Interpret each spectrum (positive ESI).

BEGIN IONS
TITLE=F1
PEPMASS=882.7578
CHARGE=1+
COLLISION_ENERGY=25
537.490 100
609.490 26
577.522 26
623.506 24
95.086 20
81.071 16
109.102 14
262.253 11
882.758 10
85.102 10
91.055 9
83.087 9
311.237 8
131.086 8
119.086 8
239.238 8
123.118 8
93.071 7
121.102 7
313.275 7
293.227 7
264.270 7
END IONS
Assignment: Level 3: TG 53:6 | C56H96O6 | [M+NH4]+. Eluted at 16.4 min.
Fragment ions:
  882.758: C56H100NO6+ precursor
  623.506: C41H67O4+
  577.522: C37H69O4+
  537.490: C34H65O4+
  313.275: C19H37O3+
  131.086: C10H11+
  123.118: C9H15+
  121.102: C9H13+
  119.086: C9H11+
  109.102: C8H13+
  95.086: C7H11+
  93.071: C7H9+
  91.055: C7H7+
  85.102: C6H13+
  83.087: C6H11+
  81.071: C6H9+

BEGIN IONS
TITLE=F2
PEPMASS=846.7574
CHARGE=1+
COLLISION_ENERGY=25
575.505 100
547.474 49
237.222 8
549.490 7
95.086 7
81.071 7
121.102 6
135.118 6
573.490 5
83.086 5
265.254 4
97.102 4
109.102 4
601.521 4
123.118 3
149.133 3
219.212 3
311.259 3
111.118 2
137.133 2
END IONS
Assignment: Lipid: TG 50:3 (C53H96O6, [M+NH4]+). Only the total of carbons and double bonds is known. Eluted at 16.4 min.
Fragment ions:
  573.490: C37H65O4+
  549.490: C35H65O4+
  265.254: C18H33O+
  237.222: C16H29O+
  135.118: C10H15+
  121.102: C9H13+
  109.102: C8H13+
  97.102: C7H13+
  95.086: C7H11+
  83.086: C6H11+
  81.071: C6H9+

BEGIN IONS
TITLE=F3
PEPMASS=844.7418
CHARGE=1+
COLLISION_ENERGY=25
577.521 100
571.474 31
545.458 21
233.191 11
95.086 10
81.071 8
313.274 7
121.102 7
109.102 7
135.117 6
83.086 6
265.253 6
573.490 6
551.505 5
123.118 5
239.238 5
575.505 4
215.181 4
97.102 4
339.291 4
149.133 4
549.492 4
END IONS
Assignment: [M+NH4]+ of TG 50:4, C53H94O6 (rule-based lipid annotation). Eluted at 16.4 min.
Fragment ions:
  573.490: C37H65O4+
  339.291: C21H39O3+
  239.238: C16H31O+
  215.181: C16H23+
  135.117: C10H15+
  123.118: C9H15+
  121.102: C9H13+
  109.102: C8H13+
  97.102: C7H13+
  95.086: C7H11+
  83.086: C6H11+
  81.071: C6H9+

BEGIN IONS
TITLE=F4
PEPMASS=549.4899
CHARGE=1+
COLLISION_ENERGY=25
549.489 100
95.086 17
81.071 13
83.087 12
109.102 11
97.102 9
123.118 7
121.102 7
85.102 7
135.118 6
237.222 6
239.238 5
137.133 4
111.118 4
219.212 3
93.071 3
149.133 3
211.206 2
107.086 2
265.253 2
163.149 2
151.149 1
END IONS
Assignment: Ion formula C35H65O4+; adduct and structure open. Likely class: Glycerolipids. Estimated probability 1.00. Eluted at 16.4 min.
Fragment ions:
  549.489: C35H65O4+ precursor
  239.238: C16H31O+
  219.212: C16H27+
  211.206: C14H27O+
  163.149: C12H19+
  151.149: C11H19+
  149.133: C11H17+
  137.133: C10H17+
  135.118: C10H15+
  123.118: C9H15+
  121.102: C9H13+
  111.118: C8H15+
  109.102: C8H13+
  107.086: C8H11+
  97.102: C7H13+
  95.086: C7H11+
  93.071: C7H9+
  85.102: C6H13+
  83.087: C6H11+
  81.071: C6H9+

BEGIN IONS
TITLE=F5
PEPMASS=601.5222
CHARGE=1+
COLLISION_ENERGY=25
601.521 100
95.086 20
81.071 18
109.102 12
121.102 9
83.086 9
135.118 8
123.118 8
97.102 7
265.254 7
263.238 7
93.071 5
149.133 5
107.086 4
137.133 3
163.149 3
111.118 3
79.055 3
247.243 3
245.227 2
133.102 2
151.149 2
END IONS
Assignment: Ion formula C39H69O4+; adduct and structure open. Likely class: Glycerolipids. Estimated probability 1.00. Eluted at 16.5 min.
Fragment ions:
  601.521: C39H69O4+ precursor
  265.254: C18H33O+
  263.238: C18H31O+
  163.149: C12H19+
  151.149: C11H19+
  149.133: C11H17+
  137.133: C10H17+
  135.118: C10H15+
  133.102: C10H13+
  123.118: C9H15+
  121.102: C9H13+
  111.118: C8H15+
  109.102: C8H13+
  107.086: C8H11+
  97.102: C7H13+
  95.086: C7H11+
  93.071: C7H9+
  83.086: C6H11+
  81.071: C6H9+
  79.055: C6H7+

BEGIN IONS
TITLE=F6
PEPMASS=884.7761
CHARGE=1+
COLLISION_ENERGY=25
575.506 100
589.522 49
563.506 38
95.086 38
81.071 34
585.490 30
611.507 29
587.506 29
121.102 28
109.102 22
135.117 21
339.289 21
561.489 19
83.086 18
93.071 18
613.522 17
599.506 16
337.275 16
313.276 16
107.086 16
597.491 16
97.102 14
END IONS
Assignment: triacylglycerol; TG 53:5; C56H98O6; [M+NH4]+. Only the total of carbons and double bonds is known. Eluted at 16.5 min.
Fragment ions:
  613.522: C40H69O4+
  611.507: C40H67O4+
  599.506: C39H67O4+
  597.491: C39H65O4+
  589.522: C38H69O4+
  587.506: C38H67O4+
  575.506: C37H67O4+
  563.506: C36H67O4+
  313.276: C19H37O3+
  135.117: C10H15+
  121.102: C9H13+
  109.102: C8H13+
  107.086: C8H11+
  97.102: C7H13+
  95.086: C7H11+
  93.071: C7H9+
  83.086: C6H11+
  81.071: C6H9+

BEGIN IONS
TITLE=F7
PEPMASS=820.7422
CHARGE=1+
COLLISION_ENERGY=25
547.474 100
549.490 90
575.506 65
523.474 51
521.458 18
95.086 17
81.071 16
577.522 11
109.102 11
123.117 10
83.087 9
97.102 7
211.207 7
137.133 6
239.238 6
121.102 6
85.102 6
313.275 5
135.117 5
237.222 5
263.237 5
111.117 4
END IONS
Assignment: [M+NH4]+ of TG 48:2, C51H94O6 (rule-based lipid annotation). Eluted at 16.5 min.
Fragment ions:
  577.522: C37H69O4+
  547.474: C35H63O4+
  523.474: C33H63O4+
  521.458: C33H61O4+
  313.275: C19H37O3+
  239.238: C16H31O+
  211.207: C14H27O+
  137.133: C10H17+
  135.117: C10H15+
  123.117: C9H15+
  121.102: C9H13+
  109.102: C8H13+
  97.102: C7H13+
  95.086: C7H11+
  85.102: C6H13+
  83.087: C6H11+
  81.071: C6H9+

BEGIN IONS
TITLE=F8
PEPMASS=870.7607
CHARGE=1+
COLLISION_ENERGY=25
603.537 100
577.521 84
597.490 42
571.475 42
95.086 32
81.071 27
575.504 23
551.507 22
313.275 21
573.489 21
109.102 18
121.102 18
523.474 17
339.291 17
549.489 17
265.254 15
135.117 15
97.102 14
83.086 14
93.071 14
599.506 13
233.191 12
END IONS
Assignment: triacylglycerol; TG 52:5; C55H96O6; [M+NH4]+. Eluted at 16.5 min.
Fragment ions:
  603.537: C39H71O4+
  599.506: C39H67O4+
  597.490: C39H65O4+
  571.475: C37H63O4+
  551.507: C35H67O4+
  313.275: C19H37O3+
  265.254: C18H33O+
  233.191: C16H25O+
  135.117: C10H15+
  121.102: C9H13+
  109.102: C8H13+
  97.102: C7H13+
  95.086: C7H11+
  93.071: C7H9+
  83.086: C6H11+
  81.071: C6H9+

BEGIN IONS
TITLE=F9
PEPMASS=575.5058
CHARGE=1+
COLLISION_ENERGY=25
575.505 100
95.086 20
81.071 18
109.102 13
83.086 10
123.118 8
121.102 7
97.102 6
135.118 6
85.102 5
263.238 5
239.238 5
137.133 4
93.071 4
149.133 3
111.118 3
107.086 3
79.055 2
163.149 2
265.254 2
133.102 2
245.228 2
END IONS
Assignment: Ion formula C37H67O4+; adduct and structure open. Likely class: Glycerolipids. Estimated probability 1.00. Eluted at 16.5 min.
Fragment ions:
  575.505: C37H67O4+ precursor
  263.238: C18H31O+
  245.228: C18H29+
  239.238: C16H31O+
  163.149: C12H19+
  149.133: C11H17+
  137.133: C10H17+
  135.118: C10H15+
  133.102: C10H13+
  123.118: C9H15+
  121.102: C9H13+
  111.118: C8H15+
  109.102: C8H13+
  107.086: C8H11+
  97.102: C7H13+
  95.086: C7H11+
  93.071: C7H9+
  85.102: C6H13+
  83.086: C6H11+
  81.071: C6H9+
  79.055: C6H7+

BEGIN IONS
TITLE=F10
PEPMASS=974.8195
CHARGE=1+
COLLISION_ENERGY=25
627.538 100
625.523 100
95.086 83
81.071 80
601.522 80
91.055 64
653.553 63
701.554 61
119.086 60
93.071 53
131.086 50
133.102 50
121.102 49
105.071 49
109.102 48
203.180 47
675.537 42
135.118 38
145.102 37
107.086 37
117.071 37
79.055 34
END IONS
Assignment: Ion formula C63H108NO6+; adduct and structure open. Likely class: Glycerolipids. Estimated probability 1.00. Eluted at 16.5 min.
Fragment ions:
  701.554: C47H73O4+
  627.538: C41H71O4+
  625.523: C41H69O4+
  601.522: C39H69O4+
  203.180: C15H23+
  145.102: C11H13+
  135.118: C10H15+
  133.102: C10H13+
  131.086: C10H11+
  121.102: C9H13+
  119.086: C9H11+
  117.071: C9H9+
  109.102: C8H13+
  107.086: C8H11+
  105.071: C8H9+
  95.086: C7H11+
  93.071: C7H9+
  91.055: C7H7+
  81.071: C6H9+
  79.055: C6H7+

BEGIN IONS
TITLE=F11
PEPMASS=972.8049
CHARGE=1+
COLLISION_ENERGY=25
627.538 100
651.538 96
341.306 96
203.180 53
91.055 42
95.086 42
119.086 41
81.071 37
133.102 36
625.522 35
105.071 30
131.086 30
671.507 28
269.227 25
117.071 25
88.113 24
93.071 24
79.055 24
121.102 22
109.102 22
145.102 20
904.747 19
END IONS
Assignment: Ion formula C63H106NO6+; adduct and structure open. Likely class: Glycerolipids. Estimated probability 1.00. Eluted at 16.5 min.
Fragment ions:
  904.747: C58H98NO6+
  671.507: C45H67O4+
  651.538: C43H71O4+
  627.538: C41H71O4+
  625.522: C41H69O4+
  341.306: C21H41O3+
  203.180: C15H23+
  145.102: C11H13+
  133.102: C10H13+
  131.086: C10H11+
  121.102: C9H13+
  119.086: C9H11+
  117.071: C9H9+
  109.102: C8H13+
  105.071: C8H9+
  95.086: C7H11+
  93.071: C7H9+
  91.055: C7H7+
  81.071: C6H9+
  79.055: C6H7+

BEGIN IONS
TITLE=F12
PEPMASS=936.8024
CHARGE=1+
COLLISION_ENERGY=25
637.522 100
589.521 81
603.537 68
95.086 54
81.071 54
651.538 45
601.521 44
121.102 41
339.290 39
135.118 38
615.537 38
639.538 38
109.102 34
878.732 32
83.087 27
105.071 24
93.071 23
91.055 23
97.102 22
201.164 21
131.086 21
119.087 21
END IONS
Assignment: Ion formula C60H106NO6+; adduct and structure open. Likely class: Glycerolipids. Estimated probability 1.00. Eluted at 16.5 min.
Fragment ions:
  878.732: C56H96NO6+
  651.538: C43H71O4+
  639.538: C42H71O4+
  637.522: C42H69O4+
  615.537: C40H71O4+
  603.537: C39H71O4+
  601.521: C39H69O4+
  135.118: C10H15+
  131.086: C10H11+
  121.102: C9H13+
  119.087: C9H11+
  109.102: C8H13+
  105.071: C8H9+
  97.102: C7H13+
  95.086: C7H11+
  93.071: C7H9+
  91.055: C7H7+
  83.087: C6H11+
  81.071: C6H9+

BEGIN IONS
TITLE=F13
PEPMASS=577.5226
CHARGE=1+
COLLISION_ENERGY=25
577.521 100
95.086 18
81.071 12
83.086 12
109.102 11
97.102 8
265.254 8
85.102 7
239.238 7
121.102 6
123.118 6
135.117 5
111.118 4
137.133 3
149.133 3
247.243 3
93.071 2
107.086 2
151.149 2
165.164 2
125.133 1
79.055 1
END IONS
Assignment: Ion formula C37H69O4+; adduct and structure open. Likely class: Glycerolipids. Estimated probability 1.00. Eluted at 16.6 min.
Fragment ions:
  577.521: C37H69O4+ precursor
  247.243: C18H31+
  165.164: C12H21+
  151.149: C11H19+
  149.133: C11H17+
  137.133: C10H17+
  135.117: C10H15+
  125.133: C9H17+
  123.118: C9H15+
  121.102: C9H13+
  111.118: C8H15+
  109.102: C8H13+
  107.086: C8H11+
  97.102: C7H13+
  95.086: C7H11+
  93.071: C7H9+
  85.102: C6H13+
  83.086: C6H11+
  81.071: C6H9+
  79.055: C6H7+

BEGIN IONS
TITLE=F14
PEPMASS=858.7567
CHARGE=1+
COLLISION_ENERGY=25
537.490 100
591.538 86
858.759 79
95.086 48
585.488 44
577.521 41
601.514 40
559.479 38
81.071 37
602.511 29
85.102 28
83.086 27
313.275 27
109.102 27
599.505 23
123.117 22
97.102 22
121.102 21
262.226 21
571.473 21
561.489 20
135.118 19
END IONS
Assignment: Level 3: TG 51:4 | C54H96O6 | [M+NH4]+. Eluted at 16.6 min.
Fragment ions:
  858.759: C54H100NO6+ precursor
  591.538: C38H71O4+
  559.479: C36H63O4+
  135.118: C10H15+
  123.117: C9H15+
  121.102: C9H13+
  109.102: C8H13+
  97.102: C7H13+
  95.086: C7H11+
  85.102: C6H13+
  83.086: C6H11+
  81.071: C6H9+

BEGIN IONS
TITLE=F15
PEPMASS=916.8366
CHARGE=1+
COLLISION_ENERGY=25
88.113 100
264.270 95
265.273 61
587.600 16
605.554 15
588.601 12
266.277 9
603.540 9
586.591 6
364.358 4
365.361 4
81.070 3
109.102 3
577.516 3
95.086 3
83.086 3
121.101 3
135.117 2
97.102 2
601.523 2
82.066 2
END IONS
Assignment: Ion formula C58H110NO6+; adduct and structure open. Likely class: Glycerolipids. Estimated probability 0.92. Eluted at 16.6 min.
Fragment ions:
  605.554: C39H73O4+
  603.540: C39H71O4+
  264.270: C18H34N+

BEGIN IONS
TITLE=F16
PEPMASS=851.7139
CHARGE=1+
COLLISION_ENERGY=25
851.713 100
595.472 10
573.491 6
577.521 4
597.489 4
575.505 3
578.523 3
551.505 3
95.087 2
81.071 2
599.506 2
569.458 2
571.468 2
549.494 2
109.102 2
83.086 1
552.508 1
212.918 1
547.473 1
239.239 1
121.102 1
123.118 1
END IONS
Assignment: Ion C53H96NaO6+, likely [M+Na]+ of C53H96O6; structure open. Likely class: Glycerolipids. Estimated probability 0.93. Eluted at 16.6 min.
Fragment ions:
  851.713: C53H96NaO6+ precursor
  597.489: C37H66NaO4+
  595.472: C37H64NaO4+
  577.521: C35H70NaO4+
  575.505: C35H68NaO4+
  569.458: C35H62NaO4+
  551.505: C33H68NaO4+
  549.494: C35H65O4+
  547.473: C33H64NaO4+
  239.239: C16H31O+
  123.118: C9H15+
  121.102: C9H13+
  109.102: C8H13+
  95.087: C7H11+
  83.086: C6H11+
  81.071: C6H9+

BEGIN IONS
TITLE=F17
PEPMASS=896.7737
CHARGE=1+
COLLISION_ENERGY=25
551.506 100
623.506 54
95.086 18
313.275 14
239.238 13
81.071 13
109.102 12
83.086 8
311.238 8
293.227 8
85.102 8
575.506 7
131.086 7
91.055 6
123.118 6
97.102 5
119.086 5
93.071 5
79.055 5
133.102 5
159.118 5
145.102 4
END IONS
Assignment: Level 3: TG 54:6 | C57H98O6 | [M+NH4]+. Eluted at 16.6 min.
Fragment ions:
  623.506: C41H67O4+
  575.506: C37H67O4+
  551.506: C35H67O4+
  239.238: C16H31O+
  159.118: C12H15+
  145.102: C11H13+
  133.102: C10H13+
  131.086: C10H11+
  123.118: C9H15+
  119.086: C9H11+
  109.102: C8H13+
  97.102: C7H13+
  95.086: C7H11+
  93.071: C7H9+
  91.055: C7H7+
  85.102: C6H13+
  83.086: C6H11+
  81.071: C6H9+
  79.055: C6H7+

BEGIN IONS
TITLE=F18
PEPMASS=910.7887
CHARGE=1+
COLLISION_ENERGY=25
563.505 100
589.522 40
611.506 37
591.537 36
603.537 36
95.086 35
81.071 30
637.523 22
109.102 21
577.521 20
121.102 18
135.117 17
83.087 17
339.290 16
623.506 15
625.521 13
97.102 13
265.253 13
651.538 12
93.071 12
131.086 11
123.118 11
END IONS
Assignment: Lipid: TG 55:6 (C58H100O6, [M+NH4]+). Only the total of carbons and double bonds is known. Eluted at 16.6 min.
Fragment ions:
  651.538: C43H71O4+
  637.523: C42H69O4+
  623.506: C41H67O4+
  611.506: C40H67O4+
  591.537: C38H71O4+
  589.522: C38H69O4+
  135.117: C10H15+
  131.086: C10H11+
  123.118: C9H15+
  121.102: C9H13+
  109.102: C8H13+
  97.102: C7H13+
  95.086: C7H11+
  93.071: C7H9+
  83.087: C6H11+
  81.071: C6H9+

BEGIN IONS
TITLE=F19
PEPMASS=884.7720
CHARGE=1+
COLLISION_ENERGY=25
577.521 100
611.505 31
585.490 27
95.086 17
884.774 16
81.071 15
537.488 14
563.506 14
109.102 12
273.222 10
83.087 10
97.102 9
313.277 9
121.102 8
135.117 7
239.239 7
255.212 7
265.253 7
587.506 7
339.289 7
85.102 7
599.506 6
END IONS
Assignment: [M+NH4]+ of TG 53:5, C56H98O6 (rule-based lipid annotation). Eluted at 16.6 min.
Fragment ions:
  884.774: C56H102NO6+ precursor
  599.506: C39H67O4+
  587.506: C38H67O4+
  563.506: C36H67O4+
  313.277: C19H37O3+
  255.212: C19H27+
  239.239: C16H31O+
  135.117: C10H15+
  121.102: C9H13+
  109.102: C8H13+
  97.102: C7H13+
  95.086: C7H11+
  85.102: C6H13+
  83.087: C6H11+
  81.071: C6H9+

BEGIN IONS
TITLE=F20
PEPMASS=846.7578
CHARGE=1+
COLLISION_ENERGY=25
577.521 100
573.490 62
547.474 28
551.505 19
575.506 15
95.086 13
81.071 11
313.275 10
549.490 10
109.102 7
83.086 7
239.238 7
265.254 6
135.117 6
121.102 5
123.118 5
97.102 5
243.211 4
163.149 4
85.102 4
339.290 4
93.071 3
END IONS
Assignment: [M+NH4]+ of TG 50:3, C53H96O6 (rule-based lipid annotation). Sum composition; the individual chains are not resolved. Eluted at 16.6 min.
Fragment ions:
  575.506: C37H67O4+
  573.490: C37H65O4+
  547.474: C35H63O4+
  135.117: C10H15+
  123.118: C9H15+
  121.102: C9H13+
  109.102: C8H13+
  97.102: C7H13+
  95.086: C7H11+
  83.086: C6H11+
  81.071: C6H9+

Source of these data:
Source: Mus musculus
MS platform: Thermo Q Exactive Plus Orbitrap
Sample metadata: genotype: LBP overexpression knock-in (LBP KI/KI); method: positive mode, reversed phase C18; time: 16 weeks; treatment: high-fat diet; material: liver; chromatography: Reversed phase; ACQUITY UPLC CSH C18 (100 x 2.1mm,1.7um)
Title: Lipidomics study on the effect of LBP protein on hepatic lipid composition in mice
